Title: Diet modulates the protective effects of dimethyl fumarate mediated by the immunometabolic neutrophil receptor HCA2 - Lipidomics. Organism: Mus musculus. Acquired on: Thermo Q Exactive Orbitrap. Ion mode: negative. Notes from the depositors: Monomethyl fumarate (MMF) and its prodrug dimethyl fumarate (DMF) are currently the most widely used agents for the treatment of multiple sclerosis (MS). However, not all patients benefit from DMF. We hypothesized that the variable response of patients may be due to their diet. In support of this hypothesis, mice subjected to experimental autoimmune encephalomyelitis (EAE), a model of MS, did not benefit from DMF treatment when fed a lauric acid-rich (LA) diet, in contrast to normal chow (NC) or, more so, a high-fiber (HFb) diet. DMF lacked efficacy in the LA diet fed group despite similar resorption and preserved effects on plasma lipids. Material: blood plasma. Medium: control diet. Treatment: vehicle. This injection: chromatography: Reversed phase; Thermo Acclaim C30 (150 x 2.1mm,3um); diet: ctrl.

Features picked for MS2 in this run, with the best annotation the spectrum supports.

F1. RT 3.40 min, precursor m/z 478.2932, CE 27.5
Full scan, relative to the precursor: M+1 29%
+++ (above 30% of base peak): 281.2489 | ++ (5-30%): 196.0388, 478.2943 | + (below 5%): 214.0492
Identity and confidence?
Lipid: LPE 18:1 (C23H46NO7P, [M-H]-).
Assigned peaks: 196.0388 C5H11NO5P-; 281.2489 C18H33O2-; 478.2943 C23H45NO7P- (precursor)

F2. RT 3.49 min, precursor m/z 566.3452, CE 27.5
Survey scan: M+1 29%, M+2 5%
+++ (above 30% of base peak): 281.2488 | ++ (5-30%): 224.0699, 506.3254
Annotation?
[M+HCOO]- of LPC 18:1, C26H52NO7P (rule-based lipid annotation).
Assigned peaks: 224.0699 C7H15NO5P-; 281.2488 C18H33O2-; 506.3254 C25H49NO7P- (C2H4O2 lost)

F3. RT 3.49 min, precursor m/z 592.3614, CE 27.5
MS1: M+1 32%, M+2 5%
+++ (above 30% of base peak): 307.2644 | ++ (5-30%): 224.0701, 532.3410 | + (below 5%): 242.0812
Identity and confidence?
LPC 20:2, C28H54NO7P, [M+HCOO]-; lysophosphatidylcholine by its class-specific fragments.
Assigned peaks: 224.0701 C7H15NO5P-; 307.2644 C20H35O2-; 532.3410 C27H51NO7P- (C2H4O2 lost)

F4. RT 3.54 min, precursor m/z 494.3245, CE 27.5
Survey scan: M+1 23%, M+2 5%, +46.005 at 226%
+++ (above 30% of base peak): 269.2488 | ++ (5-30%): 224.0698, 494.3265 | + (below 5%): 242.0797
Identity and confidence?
Ion formula C24H49NO7P-; adduct and structure open. Class: Glycerophospholipids. Estimated probability 0.97.
Assigned peaks: 224.0698 C7H15NO5P-; 269.2488 C17H33O2-; 494.3265 C24H49NO7P- (precursor)

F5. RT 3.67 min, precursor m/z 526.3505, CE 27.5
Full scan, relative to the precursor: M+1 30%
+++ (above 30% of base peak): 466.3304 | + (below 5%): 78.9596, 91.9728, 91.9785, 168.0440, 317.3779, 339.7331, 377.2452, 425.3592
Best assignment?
Likely formula C24H52NO6P ([M+HCOO]-, ion C25H53NO8P-). Class: Glycerophospholipids. Estimated probability 0.98.
Assigned peaks: 168.0440 C4H11NO4P-; 377.2452 C19H38O5P-; 466.3304 C23H49NO6P- (C2H4O2 lost)

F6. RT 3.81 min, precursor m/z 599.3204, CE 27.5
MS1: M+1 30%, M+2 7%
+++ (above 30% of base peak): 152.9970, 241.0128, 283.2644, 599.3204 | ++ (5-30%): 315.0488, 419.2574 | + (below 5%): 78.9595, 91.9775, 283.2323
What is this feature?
Level 3: LPI 18:0 | C27H53O12P | [M-H]-. The spectrum gives chain length, not branching or attachment site.
Assigned peaks: 78.9595 O3P-; 152.9970 C3H6O5P-; 241.0128 C6H10O8P-; 283.2644 C18H35O2-; 315.0488 C9H16O10P-; 419.2574 C21H40O6P-; 599.3204 C27H52O12P- (precursor)

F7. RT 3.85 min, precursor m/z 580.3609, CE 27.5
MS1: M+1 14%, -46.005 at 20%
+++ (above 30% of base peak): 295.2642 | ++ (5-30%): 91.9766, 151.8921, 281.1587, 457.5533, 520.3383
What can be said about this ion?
Lipid: LPC 19:1 (C27H54NO7P, [M+HCOO]-).
Assigned peaks: 295.2642 C19H35O2-

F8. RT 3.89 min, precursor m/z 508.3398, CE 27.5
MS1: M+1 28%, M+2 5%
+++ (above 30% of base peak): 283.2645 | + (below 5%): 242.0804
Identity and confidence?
Likely formula C25H52NO7P ([M-H]-, ion C25H51NO7P-). Class: Glycerophospholipids. Estimated probability 0.98.
Chance of each structure for C25H52NO7P [M-H]-: 47% CCCCCCCCCCCCCCCCCC(=O)OCC(O)COP(=O)(O)OCCN(C)C; 53% not listed
Assigned peaks: 283.2645 C18H35O2-

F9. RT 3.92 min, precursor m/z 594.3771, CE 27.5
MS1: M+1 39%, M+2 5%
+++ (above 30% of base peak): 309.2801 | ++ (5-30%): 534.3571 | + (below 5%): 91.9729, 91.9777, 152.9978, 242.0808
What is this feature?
LPC 20:1, C28H56NO7P, [M+HCOO]-; lysophosphatidylcholine by its class-specific fragments.
Assigned peaks: 309.2801 C20H37O2-; 534.3571 C27H53NO7P- (C2H4O2 lost)

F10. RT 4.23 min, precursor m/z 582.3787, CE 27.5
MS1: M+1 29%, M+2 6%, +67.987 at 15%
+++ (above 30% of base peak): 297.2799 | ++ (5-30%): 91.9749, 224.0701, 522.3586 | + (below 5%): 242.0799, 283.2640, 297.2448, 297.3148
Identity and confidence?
Lipid: LPC 19:0 (C27H56NO7P, [M+HCOO]-).
Assigned peaks: 224.0701 C7H15NO5P-; 297.2799 C19H37O2-; 522.3586 C26H53NO7P- (C2H4O2 lost)

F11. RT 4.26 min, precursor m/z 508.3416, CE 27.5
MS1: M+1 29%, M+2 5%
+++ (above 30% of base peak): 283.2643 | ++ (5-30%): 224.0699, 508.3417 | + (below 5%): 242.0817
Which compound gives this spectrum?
Likely formula C25H52NO7P ([M-H]-, ion C25H51NO7P-). Class: Glycerophospholipids. Estimated probability 0.99.
Chance of each structure for C25H52NO7P [M-H]-: 47% CCCCCCCCCCCCCCCCCC(=O)OCC(O)COP(=O)(O)OCCN(C)C; 53% not listed
Assigned peaks: 224.0699 C7H15NO5P-; 283.2643 C18H35O2-; 508.3417 C25H51NO7P- (precursor)

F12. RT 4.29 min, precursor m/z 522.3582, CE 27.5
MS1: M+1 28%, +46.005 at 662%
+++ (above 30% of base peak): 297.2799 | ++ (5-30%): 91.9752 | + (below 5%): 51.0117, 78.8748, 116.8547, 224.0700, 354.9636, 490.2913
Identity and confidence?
Likely formula C26H54NO7P ([M-H]-, ion C26H53NO7P-). Class: Glycerophospholipids. Estimated probability 0.98.
Assigned peaks: 224.0700 C7H15NO5P-; 297.2799 C19H37O2-
